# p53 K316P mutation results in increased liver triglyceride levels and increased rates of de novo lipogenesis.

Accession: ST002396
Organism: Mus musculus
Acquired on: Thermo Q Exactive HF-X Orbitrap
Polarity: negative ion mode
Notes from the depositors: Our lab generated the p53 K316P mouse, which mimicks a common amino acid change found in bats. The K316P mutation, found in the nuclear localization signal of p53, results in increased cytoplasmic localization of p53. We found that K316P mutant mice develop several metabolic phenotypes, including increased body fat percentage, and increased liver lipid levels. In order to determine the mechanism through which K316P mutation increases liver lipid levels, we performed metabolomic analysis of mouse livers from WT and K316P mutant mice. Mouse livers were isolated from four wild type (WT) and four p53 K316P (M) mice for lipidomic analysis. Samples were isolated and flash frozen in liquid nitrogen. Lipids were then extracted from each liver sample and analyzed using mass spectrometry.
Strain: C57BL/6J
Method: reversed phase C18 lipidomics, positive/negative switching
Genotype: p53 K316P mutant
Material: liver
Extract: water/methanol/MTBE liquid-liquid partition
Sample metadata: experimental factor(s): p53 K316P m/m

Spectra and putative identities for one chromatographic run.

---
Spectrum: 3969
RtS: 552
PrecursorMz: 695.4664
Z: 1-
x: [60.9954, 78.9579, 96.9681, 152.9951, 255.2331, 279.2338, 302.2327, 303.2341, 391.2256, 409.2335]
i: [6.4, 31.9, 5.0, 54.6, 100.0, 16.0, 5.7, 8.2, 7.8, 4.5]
Not annotated.

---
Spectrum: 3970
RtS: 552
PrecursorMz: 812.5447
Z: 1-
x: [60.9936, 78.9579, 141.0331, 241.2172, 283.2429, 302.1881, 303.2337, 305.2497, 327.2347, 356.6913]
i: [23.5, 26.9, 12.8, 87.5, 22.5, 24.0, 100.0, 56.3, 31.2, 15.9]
Fragment formulas: 327.2347 C22H31O2-, 305.2497 C20H33O2-, 303.2337 C20H31O2-. Composition C44H79NO10P-; not identified further. Likely class: Glycerophospholipids.

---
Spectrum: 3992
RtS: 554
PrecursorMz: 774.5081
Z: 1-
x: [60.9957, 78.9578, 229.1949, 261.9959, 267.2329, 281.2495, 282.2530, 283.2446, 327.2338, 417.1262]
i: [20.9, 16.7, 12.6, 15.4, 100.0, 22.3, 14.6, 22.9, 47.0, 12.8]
Main product ions: 327.2338 C22H31O2-, 267.2329 C17H31O2-. [M-H]- of PE 17:1_22:6, C44H74NO8P (rule-based lipid annotation).

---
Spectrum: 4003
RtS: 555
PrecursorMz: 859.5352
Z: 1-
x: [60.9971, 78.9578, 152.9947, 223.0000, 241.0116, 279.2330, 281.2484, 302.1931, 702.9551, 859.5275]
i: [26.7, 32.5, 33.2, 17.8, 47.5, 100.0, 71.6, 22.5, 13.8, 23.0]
Lipid: PI 18:1_18:2 (C45H81O13P, [M-H]-).

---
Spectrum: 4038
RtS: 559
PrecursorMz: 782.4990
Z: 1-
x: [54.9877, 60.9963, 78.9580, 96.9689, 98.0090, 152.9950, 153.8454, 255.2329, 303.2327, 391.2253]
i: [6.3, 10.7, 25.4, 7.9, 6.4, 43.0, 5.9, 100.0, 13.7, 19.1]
Composition C42H73NO10P-; not identified further. Likely class: Glycerophospholipids. This ion alone may not settle the call.

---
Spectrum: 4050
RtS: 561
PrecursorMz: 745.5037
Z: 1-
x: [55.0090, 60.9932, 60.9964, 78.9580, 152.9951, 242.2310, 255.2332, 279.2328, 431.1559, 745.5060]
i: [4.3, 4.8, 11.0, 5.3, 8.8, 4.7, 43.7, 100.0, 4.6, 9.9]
Main product ions: 255.2332 C16H31O2-, 60.9932 CHO3-. Lipid: PG 16:0_18:2 (C40H75O10P, [M-H]-).

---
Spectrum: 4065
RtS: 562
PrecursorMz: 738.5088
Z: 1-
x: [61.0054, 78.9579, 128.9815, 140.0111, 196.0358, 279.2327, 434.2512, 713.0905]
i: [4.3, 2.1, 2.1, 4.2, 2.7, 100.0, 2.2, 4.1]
Fragments are those of a phosphatidylethanolamine. Mass fits PE 18:2_18:2, C41H74NO8P, as [M-H]-. Double-bond positions are not determined.

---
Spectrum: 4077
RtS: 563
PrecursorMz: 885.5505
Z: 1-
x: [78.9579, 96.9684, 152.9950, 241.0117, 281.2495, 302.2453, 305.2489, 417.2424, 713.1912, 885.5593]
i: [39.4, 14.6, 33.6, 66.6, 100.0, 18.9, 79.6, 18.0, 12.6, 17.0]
Peaks explained: 417.2424 C21H38O6P-, 305.2489 C20H33O2-, 281.2495 C18H33O2-. phosphatidylinositol; PI 18:1_20:3; C47H83O13P; [M-H]-.

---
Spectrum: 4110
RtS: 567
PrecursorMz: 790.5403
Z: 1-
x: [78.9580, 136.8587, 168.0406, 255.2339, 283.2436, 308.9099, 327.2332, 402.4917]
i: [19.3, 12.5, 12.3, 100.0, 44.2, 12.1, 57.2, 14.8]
Fragment formulas: 283.2436 C21H31-, 255.2339 C16H31O2-. C45H77NO8P-; most likely C45H78NO8P as [M-H]-. No structure assigned. Likely class: Glycerophospholipids.
Chance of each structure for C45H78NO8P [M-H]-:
- PE-NMe2(16:0/22:6(4Z,7Z,10Z,13Z,16Z,19Z)), CCC=CCC=CCC=CCC=CCC=CCC=CCCC(=O)OC(COC(=O)CCCCCCCCCCCCCCC)COP(=O)(O)OCCN(C)C (22%)
- PE-NMe2(22:6(4Z,7Z,10Z,13Z,16Z,19Z)/16:0), CCC=CCC=CCC=CCC=CCC=CCC=CCCC(=O)OCC(COP(=O)(O)OCCN(C)C)OC(=O)CCCCCCCCCCCCCCC (17%)
- other (61%)

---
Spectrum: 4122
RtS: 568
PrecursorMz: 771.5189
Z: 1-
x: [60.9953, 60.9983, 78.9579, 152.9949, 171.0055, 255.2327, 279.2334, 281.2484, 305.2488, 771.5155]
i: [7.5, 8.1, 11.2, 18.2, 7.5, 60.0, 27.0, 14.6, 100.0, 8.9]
Peaks explained: 305.2488 C20H33O2-, 279.2334 C18H31O2-. [M-H]- of PG 16:0_20:3, C42H77O10P (rule-based lipid annotation). Double-bond positions are not determined.

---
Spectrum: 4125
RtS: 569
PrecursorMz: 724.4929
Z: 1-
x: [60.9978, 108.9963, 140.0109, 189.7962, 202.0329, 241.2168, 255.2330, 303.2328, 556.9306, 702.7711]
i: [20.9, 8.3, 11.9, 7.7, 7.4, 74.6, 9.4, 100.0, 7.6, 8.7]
phosphatidylethanolamine; PE 15:0_20:4; C40H72NO8P; [M-H]-. Chain lengths come from the fragments; sn-positions and double-bond positions are open.

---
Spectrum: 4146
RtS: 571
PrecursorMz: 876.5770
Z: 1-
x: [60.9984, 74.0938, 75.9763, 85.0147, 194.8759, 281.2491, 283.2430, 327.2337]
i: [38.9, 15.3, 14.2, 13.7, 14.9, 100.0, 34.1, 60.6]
Main product ions: 327.2337 C22H31O2-, 281.2491 C18H33O2-. C49H83NO10P-; most likely C48H82NO8P as [M+HCOO]-. No structure assigned. Likely class: Glycerophospholipids.

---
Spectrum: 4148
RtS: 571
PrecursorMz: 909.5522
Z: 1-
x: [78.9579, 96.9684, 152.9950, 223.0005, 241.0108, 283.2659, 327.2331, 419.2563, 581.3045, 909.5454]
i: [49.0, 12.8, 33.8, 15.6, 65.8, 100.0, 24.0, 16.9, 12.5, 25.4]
Level 3: C49H83O13P | [M-H]- | PI 18:0_22:6 or isomer. Belongs to phosphatidylinositol.

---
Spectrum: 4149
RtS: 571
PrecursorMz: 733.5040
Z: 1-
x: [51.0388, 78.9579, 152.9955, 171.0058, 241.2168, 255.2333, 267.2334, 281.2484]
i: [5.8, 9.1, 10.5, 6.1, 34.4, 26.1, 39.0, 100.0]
Assigned ions: 267.2334 C17H31O2-, 255.2333 C16H31O2-, 152.9955 C3H6O5P-. Lipid: PG 33:1 (C39H75O10P, [M-H]-). Sum composition; the individual chains are not resolved.

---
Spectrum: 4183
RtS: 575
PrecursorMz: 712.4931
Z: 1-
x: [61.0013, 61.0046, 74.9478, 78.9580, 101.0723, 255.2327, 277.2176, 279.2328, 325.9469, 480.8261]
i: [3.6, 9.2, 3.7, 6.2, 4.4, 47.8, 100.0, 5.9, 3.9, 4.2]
C39H71NO8P-; most likely C39H72NO8P as [M-H]-. No structure assigned. Likely class: Glycerophospholipids.

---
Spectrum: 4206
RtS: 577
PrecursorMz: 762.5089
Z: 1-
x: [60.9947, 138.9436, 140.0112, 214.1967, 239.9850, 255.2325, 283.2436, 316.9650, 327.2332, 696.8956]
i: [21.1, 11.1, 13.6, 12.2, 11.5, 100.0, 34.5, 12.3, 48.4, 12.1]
Peaks explained: 283.2436 C21H31-, 138.9436 CO6P-. Fragments are those of a phosphatidylethanolamine. Mass fits PE 16:0_22:6, C43H74NO8P, as [M-H]-.

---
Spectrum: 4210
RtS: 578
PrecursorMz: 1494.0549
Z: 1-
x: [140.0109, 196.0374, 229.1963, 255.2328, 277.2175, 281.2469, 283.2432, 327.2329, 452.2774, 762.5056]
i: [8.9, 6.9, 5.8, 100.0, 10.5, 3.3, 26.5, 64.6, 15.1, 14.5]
Unassigned.

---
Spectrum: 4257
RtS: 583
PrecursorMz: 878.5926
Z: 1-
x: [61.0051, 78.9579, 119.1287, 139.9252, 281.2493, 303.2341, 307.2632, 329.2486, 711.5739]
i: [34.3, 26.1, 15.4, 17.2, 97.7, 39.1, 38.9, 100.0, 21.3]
Main product ions: 329.2486 C22H33O2-, 281.2493 C18H33O2-. C49H85NO10P-; most likely C48H84NO8P as [M+HCOO]-. No structure assigned. Likely class: Glycerophospholipids.

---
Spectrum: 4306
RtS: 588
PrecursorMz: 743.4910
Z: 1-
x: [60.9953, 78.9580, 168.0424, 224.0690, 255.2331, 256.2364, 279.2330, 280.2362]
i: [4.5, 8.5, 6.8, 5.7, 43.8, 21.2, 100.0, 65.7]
Peaks explained: 279.2330 C18H31O2-, 255.2331 C16H31O2-. C40H72O10P-; most likely C40H73O10P as [M-H]-. No structure assigned. Likely class: Glycerophospholipids.

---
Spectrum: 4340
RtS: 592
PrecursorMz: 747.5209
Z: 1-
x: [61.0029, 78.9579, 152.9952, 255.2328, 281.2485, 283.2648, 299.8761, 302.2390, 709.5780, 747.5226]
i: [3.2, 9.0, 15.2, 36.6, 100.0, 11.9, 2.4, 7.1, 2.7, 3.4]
Fragments are those of a phosphatidylglycerol (or its isomer BMP). Mass fits PG 16:0_18:1, C40H77O10P, as [M-H]-.

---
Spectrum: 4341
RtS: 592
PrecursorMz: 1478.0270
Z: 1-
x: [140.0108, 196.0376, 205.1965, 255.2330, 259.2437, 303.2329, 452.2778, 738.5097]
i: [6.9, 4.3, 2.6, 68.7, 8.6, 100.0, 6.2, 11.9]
Lipid PE 36:4 (C41H74NO8P, [2M-H]-); chains and positions are not fixed. This ion alone may not settle the call.

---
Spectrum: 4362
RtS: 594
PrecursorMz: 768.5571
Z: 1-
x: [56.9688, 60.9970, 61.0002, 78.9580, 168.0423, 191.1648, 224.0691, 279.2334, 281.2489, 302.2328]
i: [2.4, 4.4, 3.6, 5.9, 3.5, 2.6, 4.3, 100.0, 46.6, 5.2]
Fragments: 281.2489 C18H33O2-, 279.2334 C18H31O2-. C43H79NO8P-; most likely C43H80NO8P as [M-H]-. No structure assigned. Likely class: Glycerophospholipids.
Chance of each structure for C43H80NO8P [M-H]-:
- PE-NMe2(18:2(9Z,12Z)/18:1(9Z)), CCCCCC=CCC=CCCCCCCCC(=O)OCC(COP(=O)(O)OCCN(C)C)OC(=O)CCCCCCCC=CCCCCCCCC (14%)
- PE-NMe2(18:1(9Z)/18:2(9Z,12Z)), CCCCCC=CCC=CCCCCCCCC(=O)OC(COC(=O)CCCCCCCC=CCCCCCCCC)COP(=O)(O)OCCN(C)C (3%)
- other (83%)

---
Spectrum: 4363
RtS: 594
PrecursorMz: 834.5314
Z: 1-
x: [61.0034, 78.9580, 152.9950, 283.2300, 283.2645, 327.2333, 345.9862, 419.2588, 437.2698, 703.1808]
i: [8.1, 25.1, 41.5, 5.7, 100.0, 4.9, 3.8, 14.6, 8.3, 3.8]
Peaks explained: 419.2588 C21H40O6P-, 327.2333 C22H31O2-, 283.2645 C18H35O2-, 283.2300 C17H31O3-. Composition C46H77NO10P-; not identified further. Likely class: Glycerophospholipids.

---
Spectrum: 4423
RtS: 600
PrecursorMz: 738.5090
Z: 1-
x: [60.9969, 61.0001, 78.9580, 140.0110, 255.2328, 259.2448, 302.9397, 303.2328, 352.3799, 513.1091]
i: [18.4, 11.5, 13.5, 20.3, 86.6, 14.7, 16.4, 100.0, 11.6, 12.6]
Fragments are those of a phosphatidylethanolamine. Mass fits PE 16:0_20:4, C41H74NO8P, as [M-H]-.

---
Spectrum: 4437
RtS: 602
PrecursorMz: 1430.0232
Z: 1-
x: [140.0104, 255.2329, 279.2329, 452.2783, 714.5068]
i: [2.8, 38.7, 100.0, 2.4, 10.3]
Lipid PE 34:2 (C39H74NO8P, [2M-H]-); chains and positions are not fixed. This ion alone may not settle the call.

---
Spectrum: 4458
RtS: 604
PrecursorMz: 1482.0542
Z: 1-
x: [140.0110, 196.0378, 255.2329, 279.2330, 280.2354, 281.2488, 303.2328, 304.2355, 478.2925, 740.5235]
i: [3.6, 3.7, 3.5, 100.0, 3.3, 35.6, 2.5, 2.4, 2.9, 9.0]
Lipid PE 36:3 (C41H76NO8P, [2M-H]-); chains and positions are not fixed. This ion alone may not settle the call.

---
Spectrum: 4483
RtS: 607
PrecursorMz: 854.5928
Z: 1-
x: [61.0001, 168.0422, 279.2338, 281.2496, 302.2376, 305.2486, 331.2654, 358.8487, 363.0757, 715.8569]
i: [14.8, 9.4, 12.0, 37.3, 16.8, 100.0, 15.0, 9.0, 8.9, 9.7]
Fragments: 331.2654 C22H35O2-, 305.2486 C20H33O2-, 281.2496 C18H33O2-, 279.2338 C18H31O2-. C47H85NO10P-; most likely C46H84NO8P as [M+HCOO]-. No structure assigned. Likely class: Glycerophospholipids.

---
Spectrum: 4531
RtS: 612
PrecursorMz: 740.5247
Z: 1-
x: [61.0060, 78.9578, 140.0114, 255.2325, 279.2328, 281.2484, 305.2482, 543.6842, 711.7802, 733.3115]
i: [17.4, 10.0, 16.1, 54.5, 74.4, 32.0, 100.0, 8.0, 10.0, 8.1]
Level 3: PE 36:3 | C41H76NO8P | [M-H]-.

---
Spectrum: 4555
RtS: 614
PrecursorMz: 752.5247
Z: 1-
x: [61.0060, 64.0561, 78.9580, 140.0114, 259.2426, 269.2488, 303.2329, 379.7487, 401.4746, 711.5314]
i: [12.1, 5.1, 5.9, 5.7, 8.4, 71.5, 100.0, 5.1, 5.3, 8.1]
Fragment formulas: 303.2329 C20H31O2-, 269.2488 C17H33O2-. Head-group and chain ions give phosphatidylethanolamine: PE 17:0_20:4, C42H76NO8P, [M-H]-.

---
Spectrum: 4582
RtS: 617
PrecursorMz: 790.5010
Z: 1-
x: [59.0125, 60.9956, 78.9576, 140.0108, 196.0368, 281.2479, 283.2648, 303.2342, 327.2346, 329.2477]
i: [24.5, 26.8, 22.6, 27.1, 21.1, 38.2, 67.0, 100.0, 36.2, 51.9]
Lipid PE O-36:5 (C41H74NO7P, [M-H+HCOONa]-); chains and positions are not fixed. This ion alone may not settle the call.

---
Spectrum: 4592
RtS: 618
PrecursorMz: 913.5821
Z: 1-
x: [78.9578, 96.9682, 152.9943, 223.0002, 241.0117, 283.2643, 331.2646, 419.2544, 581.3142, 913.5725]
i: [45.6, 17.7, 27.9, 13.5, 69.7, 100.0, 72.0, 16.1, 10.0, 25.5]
Fragment formulas: 331.2646 C22H35O2-, 283.2643 C18H35O2-. Lipid: PI 18:0_22:4 (C49H87O13P, [M-H]-). Double-bond positions are not determined.

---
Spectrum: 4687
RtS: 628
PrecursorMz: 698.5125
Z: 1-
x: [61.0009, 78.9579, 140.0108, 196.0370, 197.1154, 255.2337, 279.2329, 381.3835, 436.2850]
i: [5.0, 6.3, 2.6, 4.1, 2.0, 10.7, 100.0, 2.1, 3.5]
Peaks explained: 279.2329 C18H31O2-, 255.2337 C16H31O2-. C39H73NO7P-; most likely C39H74NO7P as [M-H]-. No structure assigned. Likely class: Glycerophospholipids.

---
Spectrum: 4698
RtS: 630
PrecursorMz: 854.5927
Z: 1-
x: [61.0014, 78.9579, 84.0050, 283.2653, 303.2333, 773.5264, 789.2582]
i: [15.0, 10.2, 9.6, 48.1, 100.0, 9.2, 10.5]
Fragments: 303.2333 C20H31O2-, 283.2653 C18H35O2-. Lipid PC 38:4 (C46H84NO8P, [M+HCOO]-); chains and positions are not fixed.

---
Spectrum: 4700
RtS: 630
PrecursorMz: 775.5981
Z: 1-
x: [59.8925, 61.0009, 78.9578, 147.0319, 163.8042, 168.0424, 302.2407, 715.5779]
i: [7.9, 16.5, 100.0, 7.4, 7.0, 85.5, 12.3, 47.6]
Fragments are those of a sphingomyelin. Mass fits SM 36:1;O2, C41H83N2O6P, as [M+HCOO]-.

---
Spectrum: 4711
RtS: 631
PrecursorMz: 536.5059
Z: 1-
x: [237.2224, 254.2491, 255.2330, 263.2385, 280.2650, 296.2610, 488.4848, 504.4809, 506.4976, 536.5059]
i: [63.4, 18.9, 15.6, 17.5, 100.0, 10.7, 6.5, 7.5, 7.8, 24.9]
Fragment formulas: 280.2650 C18H34NO-, 263.2385 C18H31O-, 254.2491 C16H32NO-, 237.2224 C16H29O-. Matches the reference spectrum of Cer 34:1;O2: C34H67NO3, ion [M-H]-. Compound class: ceramide.

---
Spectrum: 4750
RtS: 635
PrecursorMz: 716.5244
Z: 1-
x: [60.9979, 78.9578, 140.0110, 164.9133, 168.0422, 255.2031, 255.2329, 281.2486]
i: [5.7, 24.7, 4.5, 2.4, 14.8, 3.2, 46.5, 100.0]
Fragment formulas: 281.2486 C18H33O2-, 255.2329 C16H31O2-. Head-group and chain ions give phosphatidylethanolamine: PE 16:0_18:1, C39H76NO8P, [M-H]-.

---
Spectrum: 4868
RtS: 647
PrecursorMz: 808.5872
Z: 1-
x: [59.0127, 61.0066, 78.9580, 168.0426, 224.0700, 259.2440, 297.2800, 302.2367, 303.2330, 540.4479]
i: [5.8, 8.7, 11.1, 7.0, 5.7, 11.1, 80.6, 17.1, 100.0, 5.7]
Composition C46H83NO8P-; not identified further. This ion alone may not settle the call.

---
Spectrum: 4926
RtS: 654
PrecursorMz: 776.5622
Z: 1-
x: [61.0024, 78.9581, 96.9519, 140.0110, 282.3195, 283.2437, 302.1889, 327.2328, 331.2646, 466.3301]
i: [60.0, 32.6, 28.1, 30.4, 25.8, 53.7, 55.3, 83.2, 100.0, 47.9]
Peaks explained: 331.2646 C22H35O2-, 327.2328 C15H36O5P-, 283.2437 C21H31-. C45H79NO7P-; most likely C45H80NO7P as [M-H]-. No structure assigned. Likely class: Glycerophospholipids.
